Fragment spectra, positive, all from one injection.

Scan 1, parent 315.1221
    (81.033; 5) C5H5O+
    (91.054; 57) C7H7+
    (92.057; 26)
    (105.033; 5) C7H5O+
    (109.101; 20) C8H13+
    (149.023; 19) C8H5O3+
    (149.060; 56) C9H9O2+
    (150.027; 8)
    (153.018; 100) C7H5O4+
    (171.030; 4)
    (221.059; 4) C15H9O2+ (loss of C3H10O3)
    (225.091; 4)
    (265.086; 7) C17H13O3+ (loss of CH6O2)
    (283.097; 6) C17H15O4+ (loss of CH4O)
    (297.113; 5) C18H17O4+ (loss of H2O)
Result: Ion C18H19O5+, likely [M+H]+ of C18H18O5; structure open. Estimated probability 0.90. tR 491 s.

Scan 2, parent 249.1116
    (129.070; 10) C10H9+
    (131.085; 16) C10H11+
    (133.064; 3) C9H9O+
    (141.069; 3) C11H9+
    (143.085; 4) C11H11+
    (145.064; 4) C10H9O+
    (157.065; 6) C11H9O+ (loss of C3H8O3)
    (159.080; 35) C11H11O+ (loss of C3H6O3)
    (161.096; 17) C11H13O+ (loss of C3H4O3)
    (171.080; 6) C12H11O+ (loss of C2H6O3)
    (187.075; 25) C12H11O2+ (loss of C2H6O2)
    (189.091; 16) C12H13O2+ (loss of C2H4O2)
    (199.075; 5) C13H11O2+ (loss of CH6O2)
    (204.078; 13) C12H12O3+•
    (216.078; 4) C13H12O3+•
    (221.117; 7) C13H17O3+ (loss of CO)
    (231.101; 13) C14H15O3+ (loss of H2O)
    (249.112; 100) C14H17O4+ precursor
Result: The ion is C14H17O4+. Estimated probability 1.00. tR 492 s.

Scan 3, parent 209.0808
    (59.049; 33) C3H7O+
    (84.960; 64)
    (91.054; 23) C7H7+
    (93.033; 20) C6H5O+
    (93.070; 39) C7H9+
    (95.085; 28) C7H11+
    (106.041; 33) C7H6O+•
    (107.085; 39) C8H11+
    (121.065; 81) C8H9O+ (loss of C3H4O3)
    (121.101; 27) C9H13+ (loss of C2O4)
    (125.060; 27) C7H9O2+ (loss of C4H4O2)
    (149.024; 22) C8H5O3+ (loss of C3H8O)
    (149.060; 100) C9H9O2+ (loss of C2H4O2)
    (149.132; 44)
    (177.054; 81) C10H9O3+ (loss of CH4O)
    (181.086; 18) C10H13O3+ (loss of CO)
    (191.070; 36) C11H11O3+ (loss of H2O)
    (209.079; 56) C11H13O4+ precursor
Result: The ion is C11H13O4+. Estimated probability 1.00. tR 492 s.

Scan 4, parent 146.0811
    (69.033; 3)
    (73.065; 7) C4H9O+ (loss of C2H3NO2)
    (82.065; 16) C5H8N+ (loss of CH2O2 + H2O)
    (85.028; 6) C4H5O2+ (loss of C2H7NO)
    (100.076; 100) C5H10NO+ (loss of CH2O2)
    (101.060; 3)
    (103.955; 15)
    (104.008; 7)
    (105.954; 24)
    (122.019; 9)
    (123.964; 7)
    (124.015; 3)
    (128.070; 4)
    (146.081; 99) C6H12NO3+ precursor
Result: Ion C6H12NO3+, likely [M+H]+ of C6H11NO3; structure open. Estimated probability 0.96. tR 493 s.
Ranked candidates for C6H11NO3 [M+H]+: CN1CC(O)CC1C(=O)O, p=0.06; O=C(O)C1CCC(O)CN1, p=0.06; O=C(O)C1CC(O)CCN1, p=0.03; none of these, p=0.85

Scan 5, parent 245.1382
    (67.054; 17) C5H7+
    (93.070; 13) C7H9+
    (95.049; 16) C6H7O+
    (95.085; 5) C7H11+
    (97.065; 33) C6H9O+
    (107.085; 20) C8H11+
    (119.085; 16) C9H11+
    (121.064; 6) C8H9O+
    (121.101; 57) C9H13+
    (135.080; 12) C9H11O+
    (135.117; 17) C10H15+
    (145.101; 20) C11H13+
    (163.111; 100) C11H15O+ (loss of CH6O4)
    (181.122; 63) C11H17O2+ (loss of CH2O2 + H2O)
    (183.102; 12) C10H15O3+ (loss of C2H6O2)
    (191.106; 36) C12H15O2+ (loss of 3 H2O)
    (209.117; 62) C12H17O3+ (loss of 2 H2O)
    (227.128; 20) C12H19O4+ (loss of H2O)
Result: Ion C12H21O5+, likely [M+H]+ of C12H20O5; structure open. Estimated probability 0.76. tR 497 s.

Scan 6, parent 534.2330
    (135.044; 3)
    (137.060; 100) C8H9O2+
    (138.063; 4)
    (147.044; 5) C9H7O2+
    (149.060; 8) C9H9O2+
    (161.060; 4) C10H9O2+
    (167.070; 5) C9H11O3+
    (179.070; 4)
    (253.085; 3)
    (265.086; 4)
    (271.096; 34) C16H15O4+
    (273.112; 4) C16H17O4+
    (285.111; 8) C17H17O4+
    (297.112; 14) C18H17O4+
    (315.121; 4)
Result: Ion C27H36NO10+, likely [M+NH4]+ of C27H32O10; structure open. Estimated probability 0.98. tR 497 s.
Ranked candidates for C27H32O10 [M+NH4]+: COc1cc(C(O)C(CO)Oc2ccc(C(O)C(CO)c3ccc(O)c(OC)c3)cc2OC)ccc1O, p=0.44; COc1cc(C(O)C(CO)Oc2ccc(C(O)C(CO)Oc3ccccc3OC)cc2OC)ccc1O, p=0.06; none of these, p=0.50

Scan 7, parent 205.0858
    (57.070; 11) C4H9+
    (69.033; 4)
    (87.044; 5) C4H7O2+
    (109.101; 5)
    (117.070; 4)
    (145.065; 15) C10H9O+ (loss of C2H4O2)
    (145.929; 5)
    (149.023; 100) C8H5O3+ (loss of C4H8)
    (159.117; 4)
    (175.075; 6) C11H11O2+ (loss of CH2O)
    (177.055; 3)
    (177.091; 4)
    (187.075; 6) C12H11O2+ (loss of H2O)
    (187.112; 4)
    (205.086; 6) C12H13O3+ precursor
Result: The ion is C12H13O3+. Estimated probability 1.00. tR 497 s.

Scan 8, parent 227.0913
    (67.054; 6) C5H7+
    (93.070; 6) C7H9+
    (97.065; 100) C6H9O+
    (107.085; 9) C8H11+
    (109.065; 8) C7H9O+
    (109.101; 6) C8H13+
    (121.101; 15) C9H13+
    (133.101; 6)
    (137.060; 7) C8H9O2+ (loss of C3H6O3)
    (140.047; 16) C7H8O3+•
    (149.060; 6) C9H9O2+ (loss of C2H6O3)
    (155.070; 21) C8H11O3+ (loss of C3H4O2)
    (163.112; 14)
    (167.070; 29) C9H11O3+ (loss of C2H4O2)
    (177.054; 10) C10H9O3+ (loss of CH6O2)
    (181.049; 27) C9H9O4+ (loss of C2H6O)
    (181.122; 7)
    (209.081; 12) C11H13O4+ (loss of H2O)
Result: The ion is C11H15O5+. Estimated probability 1.00. tR 498 s.

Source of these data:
Organisms in the study include: Aspergillaceae sp., Meruliaceae sp.
Instrument: Q Exactive Plus
Extract: 50/50 methanol/water
Material: unwetted wood shavings
Title: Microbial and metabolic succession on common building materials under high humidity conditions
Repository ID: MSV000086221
